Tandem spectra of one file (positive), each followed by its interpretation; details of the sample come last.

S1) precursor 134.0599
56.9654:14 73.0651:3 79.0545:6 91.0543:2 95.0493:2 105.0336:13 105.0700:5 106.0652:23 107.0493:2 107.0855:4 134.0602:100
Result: Composition C8H8NO+; not identified further. (p = 0.99). RT 90 s.
Fragment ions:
  79.0545: C6H7+ (loss of C2HNO)
  91.0543: C7H7+ (loss of HNCO)
  95.0493: C6H7O+ (loss of C2HN)
  105.0336: C7H5O+ (loss of CH3N)
  106.0652: C7H8N+ (loss of CO)
  107.0493: C7H7O+ (loss of HCN)
  134.0602: C8H8NO+ precursor

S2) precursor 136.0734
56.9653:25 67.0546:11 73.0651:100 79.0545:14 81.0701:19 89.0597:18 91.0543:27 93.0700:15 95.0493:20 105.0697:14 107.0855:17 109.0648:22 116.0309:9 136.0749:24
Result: Composition C6H11NNaO+; not identified further. This ion alone may not settle the call. (p = 0.98). RT 61 s.
Fragment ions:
  67.0546: C5H7+ (loss of CH4NNaO)
  73.0651: C4H9O+ (loss of C2H2NNa)
  79.0545: C6H7+ (loss of H4NNaO)
  81.0701: C6H9+ (loss of H2NNaO)
  95.0493: C6H7O+ (loss of H4NNa)
  136.0749: C6H11NNaO+ precursor

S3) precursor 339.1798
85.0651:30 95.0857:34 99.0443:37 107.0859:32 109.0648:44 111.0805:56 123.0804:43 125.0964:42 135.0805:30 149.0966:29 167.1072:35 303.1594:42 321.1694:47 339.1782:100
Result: Composition C18H27O6+; not identified further. (p = 0.96). RT 183 s.
Fragment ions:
  85.0651: C5H9O+
  95.0857: C7H11+
  99.0443: C5H7O2+
  107.0859: C8H11+
  109.0648: C7H9O+
  111.0805: C7H11O+
  135.0805: C9H11O+
  149.0966: C10H13O+ (loss of C8H14O5)
  167.1072: C10H15O2+ (loss of C8H12O4)
  303.1594: C18H23O4+ (loss of 2 H2O)
  321.1694: C18H25O5+ (loss of H2O)
  339.1782: C18H27O6+ precursor

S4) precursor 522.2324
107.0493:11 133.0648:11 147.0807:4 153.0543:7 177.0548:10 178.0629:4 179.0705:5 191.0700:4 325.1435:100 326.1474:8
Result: Ion C26H36NO10+, likely [M+NH4]+ of C26H32O10; structure open. (p = 0.90). RT 220 s.
Structure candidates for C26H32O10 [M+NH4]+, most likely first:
  Myricatomentoside I, COc1c2ccc(c1OC1OC(CO)C(O)C(O)C1O)CCCCC(=O)CCc1ccc(O)c(c1)O2 0.15
  COc1cc2ccc1Oc1cc(ccc1O)CCC(OC1OC(CO)C(O)C(O)C1O)CC(=O)CC2 0.06
  other 0.79
Fragment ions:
  107.0493: C7H7O+
  133.0648: C9H9O+
  147.0807: C10H11O+
  153.0543: C8H9O3+
  177.0548: C10H9O3+
  179.0705: C10H11O3+
  191.0700: C11H11O3+
  325.1435: C20H21O4+ (loss of C6H15NO6)

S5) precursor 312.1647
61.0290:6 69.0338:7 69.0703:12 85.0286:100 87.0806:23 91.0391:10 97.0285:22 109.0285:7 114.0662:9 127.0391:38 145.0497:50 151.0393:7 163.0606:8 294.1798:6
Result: Ion C12H26NO8+, likely [M+NH4]+ of C12H22O8; structure open. (p = 0.98). RT 89 s.
Fragment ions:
  61.0290: C2H5O2+
  69.0338: C4H5O+
  69.0703: C5H9+
  85.0286: C4H5O2+
  87.0806: C5H11O+
  91.0391: C3H7O3+
  97.0285: C5H5O2+
  109.0285: C6H5O2+
  127.0391: C6H7O3+ (loss of C6H19NO5)
  145.0497: C6H9O4+ (loss of C6H17NO4)
  151.0393: C8H7O3+ (loss of C4H19NO5)
  163.0606: C6H11O5+ (loss of C6H15NO3)

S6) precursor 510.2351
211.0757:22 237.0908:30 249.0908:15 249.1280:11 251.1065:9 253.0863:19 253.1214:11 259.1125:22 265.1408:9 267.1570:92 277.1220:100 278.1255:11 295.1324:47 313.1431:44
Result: Ion C25H36NO10+, likely [M+NH4]+ of C25H32O10; structure open. (p = 0.99). RT 132 s.
Fragment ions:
  211.0757: C14H11O2+
  237.0908: C16H13O2+
  249.0908: C17H13O2+
  249.1280: C18H17O+
  251.1065: C17H15O2+
  253.0863: C16H13O3+
  253.1214: C17H17O2+
  259.1125: C19H15O+
  277.1220: C19H17O2+
  313.1431: C19H21O4+ (loss of C6H15NO6)

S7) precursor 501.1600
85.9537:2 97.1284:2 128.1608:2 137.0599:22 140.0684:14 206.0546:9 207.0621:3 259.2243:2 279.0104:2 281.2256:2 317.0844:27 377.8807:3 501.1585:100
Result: Ion C20H30NaO13+, likely [M+Na]+ of C20H30O13; structure open. Likely class: Organooxygen compounds. (p = 0.94). RT 41 s.
Fragment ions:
  137.0599: C8H9O2+
  206.0546: C9H11NaO4+•
  207.0621: C9H12NaO4+
  279.0104: C10H8NaO8+
  317.0844: C11H18NaO9+ (loss of C9H12O4)
  501.1585: C20H30NaO13+ precursor

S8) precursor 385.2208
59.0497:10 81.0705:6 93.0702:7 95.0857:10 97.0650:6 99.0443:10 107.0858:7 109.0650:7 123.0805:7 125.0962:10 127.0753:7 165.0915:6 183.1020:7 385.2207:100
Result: Composition C20H33O7+; not identified further. This ion alone may not settle the call. (p = 0.94). RT 200 s.
Fragment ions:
  59.0497: C3H7O+
  81.0705: C6H9+
  93.0702: C7H9+
  95.0857: C7H11+
  97.0650: C6H9O+
  99.0443: C5H7O2+
  107.0858: C8H11+
  109.0650: C7H9O+
  127.0753: C7H11O2+
  165.0915: C10H13O2+
  183.1020: C10H15O3+
  385.2207: C20H33O7+ precursor

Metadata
Sample origin: Homo sapiens
Acquired on: Q Exactive
Study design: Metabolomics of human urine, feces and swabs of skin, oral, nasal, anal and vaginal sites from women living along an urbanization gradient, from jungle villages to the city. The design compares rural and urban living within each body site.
Material: vagina
Extract: ethanol-water (9:1)
Clinical group: healthy
Method: C18 positive ESI, Q Exactive
Dataset: Amerindians UrbanizationGradient
MassIVE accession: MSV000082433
